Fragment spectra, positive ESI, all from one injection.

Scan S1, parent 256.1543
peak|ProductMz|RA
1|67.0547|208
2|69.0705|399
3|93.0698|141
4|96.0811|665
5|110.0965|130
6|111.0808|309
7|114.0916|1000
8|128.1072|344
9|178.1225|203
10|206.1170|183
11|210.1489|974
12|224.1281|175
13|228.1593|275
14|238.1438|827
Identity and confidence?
Composition C13H22NO4+; not identified further. It comes off at 238 s.
Peak formulas, by exact mass: 67.0547 C5H7+; 69.0705 C5H9+; 93.0698 C7H9+; 96.0811 C6H10N+; 110.0965 C7H12N+; 111.0808 C7H11O+; 114.0916 C6H12NO+; 128.1072 C7H14NO+; 178.1225 C11H16NO+ (C2H6O3 lost); 210.1489 C12H20NO2+ (CH2O2 lost); 224.1281 C12H18NO3+ (CH4O lost); 228.1593 C12H22NO3+ (CO lost); 238.1438 C13H20NO3+ (H2O lost)

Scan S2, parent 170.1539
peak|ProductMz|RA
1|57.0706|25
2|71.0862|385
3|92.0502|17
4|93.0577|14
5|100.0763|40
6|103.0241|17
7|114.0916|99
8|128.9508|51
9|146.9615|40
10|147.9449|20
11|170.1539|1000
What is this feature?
Composition C10H20NO+; not identified further. May be an in-source fragment. It comes off at 240 s.
Peak formulas, by exact mass: 57.0706 C4H9+; 71.0862 C5H11+ (C5H9NO lost); 100.0763 C5H10NO+ (C5H10 lost); 114.0916 C6H12NO+ (C4H8 lost); 170.1539 C10H20NO+ precursor

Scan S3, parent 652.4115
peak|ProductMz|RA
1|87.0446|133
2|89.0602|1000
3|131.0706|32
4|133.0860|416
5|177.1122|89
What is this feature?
Formula C28H58O15, ion [M+NH4]+. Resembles HO-PEG14-OH (OCCOCCOCCOCCOCCOCCOCCOCCOCCOCCOCCOCCOCCOCCO) but not peak for peak; possibly an isomer. It comes off at 243 s.
Peak formulas, by exact mass: 87.0446 C4H7O2+; 89.0602 C4H9O2+; 131.0706 C6H11O3+; 133.0860 C6H13O3+; 177.1122 C8H17O4+

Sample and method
Source given for the study: environmental samples
Acquired on: Q Exactive
Method: LC-MS/MS positive mode, Q Exactive
Setting: shipboard incubation experiment
Material: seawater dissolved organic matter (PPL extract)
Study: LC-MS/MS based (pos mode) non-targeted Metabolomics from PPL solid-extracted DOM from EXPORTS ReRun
Tags: dom, EXPORTS, Marine Metabolomics
Accession: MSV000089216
